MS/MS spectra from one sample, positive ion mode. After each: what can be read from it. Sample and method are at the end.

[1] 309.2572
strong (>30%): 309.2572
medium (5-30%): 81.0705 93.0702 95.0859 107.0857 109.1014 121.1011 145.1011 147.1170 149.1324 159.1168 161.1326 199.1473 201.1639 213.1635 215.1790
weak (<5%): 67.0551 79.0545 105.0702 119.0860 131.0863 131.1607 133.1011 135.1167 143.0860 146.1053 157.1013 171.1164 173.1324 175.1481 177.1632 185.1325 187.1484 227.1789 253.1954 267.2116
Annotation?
The ion is C23H33+. Another ion of the same compound would help confirm this. Confidence 0.98. It comes off at 5.2 min.
Annotated peaks: 67.0551 C5H7+; 79.0545 C6H7+; 81.0705 C6H9+; 93.0702 C7H9+; 95.0859 C7H11+; 105.0702 C8H9+; 107.0857 C8H11+; 109.1014 C8H13+; 119.0860 C9H11+ (loss of C14H22); 121.1011 C9H13+ (loss of C14H20); 131.0863 C10H11+ (loss of C13H22); 133.1011 C10H13+ (loss of C13H20); 135.1167 C10H15+ (loss of C13H18); 143.0860 C11H11+ (loss of C12H22); 145.1011 C11H13+ (loss of C12H20); 147.1170 C11H15+ (loss of C12H18); 149.1324 C11H17+ (loss of C12H16); 157.1013 C12H13+ (loss of C11H20); 159.1168 C12H15+ (loss of C11H18); 161.1326 C12H17+ (loss of C11H16); 171.1164 C13H15+ (loss of C10H18); 173.1324 C13H17+ (loss of C10H16); 175.1481 C13H19+ (loss of C10H14); 177.1632 C13H21+ (loss of C10H12); 185.1325 C14H17+ (loss of C9H16); 187.1484 C14H19+ (loss of C9H14); 199.1473 C15H19+ (loss of C8H14); 201.1639 C15H21+ (loss of C8H12); 213.1635 C16H21+ (loss of C7H12); 215.1790 C16H23+ (loss of C7H10); 227.1789 C17H23+ (loss of C6H10); 253.1954 C19H25+ (loss of C4H8); 267.2116 C20H27+ (loss of C3H6); 309.2572 precursor

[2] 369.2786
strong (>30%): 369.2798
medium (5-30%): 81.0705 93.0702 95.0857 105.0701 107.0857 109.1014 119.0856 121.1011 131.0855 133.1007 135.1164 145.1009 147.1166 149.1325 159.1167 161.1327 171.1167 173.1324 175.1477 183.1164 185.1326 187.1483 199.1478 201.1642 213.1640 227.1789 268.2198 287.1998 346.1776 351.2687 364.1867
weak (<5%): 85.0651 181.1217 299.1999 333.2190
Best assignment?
The ion is C25H37O2+. Likely class: Steroids and steroid derivatives. Confidence 0.99. It comes off at 5.3 min.
Annotated peaks: 81.0705 C6H9+; 85.0651 C5H9O+; 93.0702 C7H9+; 95.0857 C7H11+; 105.0701 C8H9+; 107.0857 C8H11+; 109.1014 C8H13+; 119.0856 C9H11+; 121.1011 C9H13+; 131.0855 C10H11+; 133.1007 C10H13+; 135.1164 C10H15+; 145.1009 C11H13+; 147.1166 C11H15+; 149.1325 C11H17+; 159.1167 C12H15+; 161.1327 C12H17+; 171.1167 C13H15+ (loss of C12H22O2); 173.1324 C13H17+ (loss of C12H20O2); 175.1477 C13H19+ (loss of C12H18O2); 181.1217 C11H17O2+ (loss of C14H20); 183.1164 C14H15+ (loss of C11H22O2); 185.1326 C14H17+ (loss of C11H20O2); 187.1483 C14H19+ (loss of C11H18O2); 199.1478 C15H19+ (loss of C10H18O2); 201.1642 C15H21+ (loss of C10H16O2); 213.1640 C16H21+ (loss of C9H16O2); 227.1789 C17H23+ (loss of C8H14O2); 268.2198 C20H28+•; 287.1998 C19H27O2+ (loss of C6H10); 299.1999 C20H27O2+ (loss of C5H10); 351.2687 C25H35O+ (loss of H2O); 369.2798 precursor

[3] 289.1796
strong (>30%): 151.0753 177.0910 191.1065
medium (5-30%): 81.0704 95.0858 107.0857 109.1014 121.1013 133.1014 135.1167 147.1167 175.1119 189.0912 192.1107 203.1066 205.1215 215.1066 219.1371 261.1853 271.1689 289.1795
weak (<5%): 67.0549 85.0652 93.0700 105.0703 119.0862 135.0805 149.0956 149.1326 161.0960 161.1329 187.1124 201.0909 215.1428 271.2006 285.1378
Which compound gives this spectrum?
The ion is C18H25O3+. Confidence 0.99. It comes off at 5.2 min.
Annotated peaks: 67.0549 C5H7+; 81.0704 C6H9+; 93.0700 C7H9+ (loss of C11H16O3); 95.0858 C7H11+ (loss of C11H14O3); 107.0857 C8H11+ (loss of C10H14O3); 109.1014 C8H13+ (loss of C10H12O3); 121.1013 C9H13+ (loss of C9H12O3); 133.1014 C10H13+ (loss of C8H12O3); 135.0805 C9H11O+ (loss of C9H14O2); 135.1167 C10H15+ (loss of C8H10O3); 147.1167 C11H15+ (loss of C7H10O3); 149.0956 C10H13O+ (loss of C8H12O2); 151.0753 C9H11O2+ (loss of C9H14O); 175.1119 C12H15O+ (loss of C6H10O2); 177.0910 C11H13O2+ (loss of C7H12O); 189.0912 C12H13O2+ (loss of C6H12O); 191.1065 C12H15O2+ (loss of C6H10O); 203.1066 C13H15O2+ (loss of C5H10O); 205.1215 C13H17O2+ (loss of C5H8O); 215.1066 C14H15O2+ (loss of C4H10O); 261.1853 C17H25O2+ (loss of CO); 271.1689 C18H23O2+ (loss of H2O); 289.1795 precursor

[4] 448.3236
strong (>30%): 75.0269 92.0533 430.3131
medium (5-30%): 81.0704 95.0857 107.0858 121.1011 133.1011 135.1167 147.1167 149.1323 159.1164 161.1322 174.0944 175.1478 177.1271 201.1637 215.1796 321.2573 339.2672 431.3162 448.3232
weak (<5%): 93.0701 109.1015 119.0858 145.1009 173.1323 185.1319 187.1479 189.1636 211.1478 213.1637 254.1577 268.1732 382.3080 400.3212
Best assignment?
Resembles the [M+H-H2O]+ spectrum of Met-HDCA (CSCCC(NC(=O)CCC(C)C1CCC2C3CC(O)C4CC(O)CCC4(C)C3CCC12C)C(=O)O, m/z 506.3299); the precursor differs by -C2H2O2. (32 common, 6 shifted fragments) That gives C27H46NO2S+. Treat the relationship as a lead only. It comes off at 5.3 min.
Annotated peaks: 75.0269 C3H7S+; 81.0704 C6H9+; 92.0533 C3H10NS+; 93.0701 C7H9+; 95.0857 C7H11+; 107.0858 C8H11+; 109.1015 C8H13+; 119.0858 C9H11+; 121.1011 C9H13+; 133.1011 C10H13+; 135.1167 C10H15+; 145.1009 C11H13+; 147.1167 C11H15+; 149.1323 C11H17+; 159.1164 C12H15+; 161.1322 C12H17+; 173.1323 C13H17+; 174.0944 C8H16NOS+; 175.1478 C13H19+; 177.1271 C12H17O+; 185.1319 C14H17+; 187.1479 C14H19+; 189.1636 C14H21+; 201.1637 C15H21+; 211.1478 C16H19+; 213.1637 C16H21+; 215.1796 C16H23+; 321.2573 C24H33+ (loss of C3H13NO2S); 339.2672 C24H35O+ (loss of C3H11NOS); 400.3212 C26H42NO2+ (loss of CH4S); 430.3131 C27H44NOS+ (loss of H2O); 448.3232 precursor

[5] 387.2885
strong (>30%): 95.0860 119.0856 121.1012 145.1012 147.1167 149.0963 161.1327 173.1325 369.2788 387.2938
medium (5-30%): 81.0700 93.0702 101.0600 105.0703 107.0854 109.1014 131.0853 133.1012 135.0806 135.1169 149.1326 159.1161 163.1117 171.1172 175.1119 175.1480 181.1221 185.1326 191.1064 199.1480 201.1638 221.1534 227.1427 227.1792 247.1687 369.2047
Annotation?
The ion is C25H39O3+. Confidence 0.98. It comes off at 5.3 min.
Annotated peaks: 81.0700 C6H9+; 93.0702 C7H9+; 95.0860 C7H11+; 101.0600 C5H9O2+; 105.0703 C8H9+; 107.0854 C8H11+; 109.1014 C8H13+; 119.0856 C9H11+; 121.1012 C9H13+; 131.0853 C10H11+; 133.1012 C10H13+; 135.0806 C9H11O+; 135.1169 C10H15+; 145.1012 C11H13+; 147.1167 C11H15+; 149.0963 C10H13O+; 149.1326 C11H17+; 159.1161 C12H15+; 161.1327 C12H17+; 163.1117 C11H15O+; 171.1172 C13H15+; 173.1325 C13H17+; 175.1119 C12H15O+; 175.1480 C13H19+; 181.1221 C11H17O2+; 185.1326 C14H17+; 191.1064 C12H15O2+ (loss of C13H24O); 199.1480 C15H19+ (loss of C10H20O3); 201.1638 C15H21+ (loss of C10H18O3); 221.1534 C14H21O2+ (loss of C11H18O); 227.1427 C16H19O+ (loss of C9H20O2); 227.1792 C17H23+ (loss of C8H16O3); 247.1687 C16H23O2+ (loss of C9H16O); 369.2788 C25H37O2+ (loss of H2O); 387.2938 precursor

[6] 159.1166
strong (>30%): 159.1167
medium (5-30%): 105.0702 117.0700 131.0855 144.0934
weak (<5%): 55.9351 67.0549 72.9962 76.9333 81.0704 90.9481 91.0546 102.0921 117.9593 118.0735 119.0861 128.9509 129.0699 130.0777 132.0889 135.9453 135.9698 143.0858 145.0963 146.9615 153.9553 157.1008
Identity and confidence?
The ion is C12H15+. Confidence 1.00. It comes off at 5.2 min.
Annotated peaks: 67.0549 C5H7+ (loss of C7H8); 81.0704 C6H9+ (loss of C6H6); 91.0546 C7H7+ (loss of C5H8); 105.0702 C8H9+ (loss of C4H6); 117.0700 C9H9+ (loss of C3H6); 119.0861 C9H11+ (loss of C3H4); 129.0699 C10H9+ (loss of C2H6); 130.0777 C10H10+•; 131.0855 C10H11+ (loss of C2H4); 143.0858 C11H11+ (loss of CH4); 144.0934 C11H12+•; 159.1167 precursor

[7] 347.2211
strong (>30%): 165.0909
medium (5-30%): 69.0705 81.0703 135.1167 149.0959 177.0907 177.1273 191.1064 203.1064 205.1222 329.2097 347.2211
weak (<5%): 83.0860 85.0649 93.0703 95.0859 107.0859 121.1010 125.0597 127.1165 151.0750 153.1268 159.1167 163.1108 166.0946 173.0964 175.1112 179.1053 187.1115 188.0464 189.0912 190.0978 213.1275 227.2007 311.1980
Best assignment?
The ion is C21H31O4+. Confidence 1.00. It comes off at 5.3 min.
Annotated peaks: 69.0705 C5H9+; 81.0703 C6H9+; 135.1167 C10H15+; 149.0959 C10H13O+ (loss of C11H18O3); 151.0750 C9H11O2+ (loss of C12H20O2); 159.1167 C12H15+ (loss of C9H16O4); 165.0909 C10H13O2+ (loss of C11H18O2); 177.0907 C11H13O2+ (loss of C10H18O2); 177.1273 C12H17O+ (loss of C9H14O3); 191.1064 C12H15O2+ (loss of C9H16O2); 203.1064 C13H15O2+ (loss of C8H16O2); 205.1222 C13H17O2+ (loss of C8H14O2); 347.2211 precursor

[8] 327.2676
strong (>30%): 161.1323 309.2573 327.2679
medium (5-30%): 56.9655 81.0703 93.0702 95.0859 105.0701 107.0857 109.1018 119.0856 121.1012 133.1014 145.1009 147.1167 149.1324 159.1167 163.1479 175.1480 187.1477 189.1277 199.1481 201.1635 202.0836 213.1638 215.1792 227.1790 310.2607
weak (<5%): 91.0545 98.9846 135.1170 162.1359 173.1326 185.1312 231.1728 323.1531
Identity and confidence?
The ion is C23H35O+. Likely class: Steroids and steroid derivatives. Confidence 1.00. It comes off at 5.3 min.
Annotated peaks: 81.0703 C6H9+; 91.0545 C7H7+; 93.0702 C7H9+; 95.0859 C7H11+; 105.0701 C8H9+; 107.0857 C8H11+; 109.1018 C8H13+; 119.0856 C9H11+; 121.1012 C9H13+; 133.1014 C10H13+ (loss of C13H22O); 135.1170 C10H15+ (loss of C13H20O); 145.1009 C11H13+ (loss of C12H22O); 147.1167 C11H15+ (loss of C12H20O); 149.1324 C11H17+ (loss of C12H18O); 159.1167 C12H15+ (loss of C11H20O); 161.1323 C12H17+ (loss of C11H18O); 163.1479 C12H19+ (loss of C11H16O); 173.1326 C13H17+ (loss of C10H18O); 175.1480 C13H19+ (loss of C10H16O); 187.1477 C14H19+ (loss of C9H16O); 189.1277 C13H17O+ (loss of C10H18); 199.1481 C15H19+ (loss of C8H16O); 201.1635 C15H21+ (loss of C8H14O); 213.1638 C16H21+ (loss of C7H14O); 215.1792 C16H23+ (loss of C7H12O); 227.1790 C17H23+ (loss of C6H12O); 309.2573 C23H33+ (loss of H2O); 327.2679 precursor
Chance of each structure for C23H34O [M+H]+: 0.07 C=C1C=CCC23CCC4C(CCC5CC(O)CCC54C)C2CCC13; 0.06 C#CC(C)C1CCC2C3CC=C4CC(O)CCC4(C)C3CCC12C; 0.03 CC1CC(O)CC2CCC3=C4CCC5CCCCC5C4=CCC3C12; 0.84 something else

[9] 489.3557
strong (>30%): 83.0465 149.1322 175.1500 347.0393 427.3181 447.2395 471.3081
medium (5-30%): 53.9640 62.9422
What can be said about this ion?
No confident match or formula. It comes off at 5.3 min.

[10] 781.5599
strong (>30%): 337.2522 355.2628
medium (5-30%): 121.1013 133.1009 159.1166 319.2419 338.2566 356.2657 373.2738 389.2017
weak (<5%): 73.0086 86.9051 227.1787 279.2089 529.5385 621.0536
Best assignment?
The ion is C48H77O8+. Confidence 1.00. It comes off at 5.3 min.
Annotated peaks: 121.1013 C9H13+; 133.1009 C10H13+; 159.1166 C12H15+; 227.1787 C17H23+; 319.2419 C24H31+; 337.2522 C24H33O+; 355.2628 C24H35O2+; 373.2738 C24H37O3+
Chance of each structure for C24H38O4 [2M+H]+: 0.30 12alpha-hydroxy-3-oxo-5beta-cholan-24-oate, CC(CCC(=O)O)C1CCC2C3CCC4CC(=O)CCC4(C)C3CC(O)C12C; 0.21 7alpha-hydroxy-3-oxo-5beta-cholan-24-oate, CC(CCC(=O)O)C1CCC2C3C(O)CC4CC(=O)CCC4(C)C3CCC12C; 0.05 6beta-Hydroxy-3-oxo-5beta-cholan-24-oic Acid, CC(CCC(=O)O)C1CCC2C3CC(O)C4CC(=O)CCC4(C)C3CCC12C; 0.44 something else

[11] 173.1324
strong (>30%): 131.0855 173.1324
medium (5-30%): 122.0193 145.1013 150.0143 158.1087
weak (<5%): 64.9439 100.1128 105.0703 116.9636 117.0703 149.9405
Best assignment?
The ion is C13H17+. Confidence 1.00. It comes off at 5.3 min.
Annotated peaks: 105.0703 C8H9+ (loss of C5H8); 117.0703 C9H9+ (loss of C4H8); 131.0855 C10H11+ (loss of C3H6); 145.1013 C11H13+ (loss of C2H4); 158.1087 C12H14+•; 173.1324 precursor
Chance of each structure: 0.05 4,6,7-trimethyl-1,2,3,4-tetrahydronaphthalen-1-ol, Cc1cc2c(cc1C)C(O)CCC2C as [M+H-H2O]+; 0.04 2,2,4,7-tetramethyl-1,3-dihydroinden-1-ol, Cc1ccc(C)c2c1CC(C)(C)C2O as [M+H-H2O]+; 0.03 1,1,6-Trimethyl-1,2-dihydronaphthalene, Cc1ccc2c(c1)C=CCC2(C)C as [M+H]+; 0.88 something else

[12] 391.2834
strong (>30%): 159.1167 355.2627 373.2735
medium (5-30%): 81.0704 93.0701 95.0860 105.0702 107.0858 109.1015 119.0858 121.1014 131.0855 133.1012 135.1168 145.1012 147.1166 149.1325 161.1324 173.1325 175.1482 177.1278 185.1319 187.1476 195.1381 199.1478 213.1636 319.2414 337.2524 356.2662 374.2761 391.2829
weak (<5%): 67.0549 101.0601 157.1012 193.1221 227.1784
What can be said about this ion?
Ion C24H39O4+, likely [M+H]+ of C24H38O4; structure open. Likely class: Steroids and steroid derivatives. Confidence 0.81. It comes off at 5.3 min.
Annotated peaks: 67.0549 C5H7+; 81.0704 C6H9+; 93.0701 C7H9+; 95.0860 C7H11+; 101.0601 C5H9O2+; 105.0702 C8H9+; 107.0858 C8H11+; 109.1015 C8H13+; 119.0858 C9H11+; 121.1014 C9H13+; 131.0855 C10H11+; 133.1012 C10H13+; 135.1168 C10H15+; 145.1012 C11H13+; 147.1166 C11H15+; 149.1325 C11H17+; 157.1012 C12H13+; 159.1167 C12H15+; 161.1324 C12H17+; 173.1325 C13H17+; 175.1482 C13H19+; 177.1278 C12H17O+; 185.1319 C14H17+; 187.1476 C14H19+; 193.1221 C12H17O2+ (loss of C12H22O2); 195.1381 C12H19O2+ (loss of C12H20O2); 199.1478 C15H19+ (loss of C9H20O4); 213.1636 C16H21+ (loss of C8H18O4); 319.2414 C24H31+ (loss of H8O4); 337.2524 C24H33O+ (loss of 3 H2O); 355.2627 C24H35O2+ (loss of 2 H2O); 373.2735 C24H37O3+ (loss of H2O); 391.2829 precursor
Chance of each structure for C24H38O4 [M+H]+: 0.09 CC(CCC(=O)O)C1CCC2C3CC(=O)C4CC(O)CCC4(C)C3CCC12C; 0.05 3beta,7beta-Dihydroxychol-5-en-24-oic Acid, CC(CCC(=O)O)C1CCC2C3C(O)C=C4CC(O)CCC4(C)C3CCC12C; 0.86 something else

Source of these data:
Species: Rattus norvegicus
Acquired on: Q Exactive
Preparation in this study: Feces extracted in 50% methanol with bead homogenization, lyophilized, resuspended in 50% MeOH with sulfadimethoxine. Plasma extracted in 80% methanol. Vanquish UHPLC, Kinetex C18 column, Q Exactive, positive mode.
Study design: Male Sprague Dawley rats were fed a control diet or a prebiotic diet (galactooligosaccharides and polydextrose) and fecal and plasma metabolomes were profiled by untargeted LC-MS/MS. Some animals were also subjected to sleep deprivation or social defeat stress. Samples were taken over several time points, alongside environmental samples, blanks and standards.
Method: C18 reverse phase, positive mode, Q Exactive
Strain: Sprague Dawley
Sleep: ad libitum
Extract: methanol-water methanol-water (1:1)
Treatment: prebiotic diet (GOS and polydextrose)
Latitude and longitude as deposited: 42.06 N, 87.67 W
Material: feces
Time: time point 4
Study: ONR Primary - Stool and Plasma
Keywords: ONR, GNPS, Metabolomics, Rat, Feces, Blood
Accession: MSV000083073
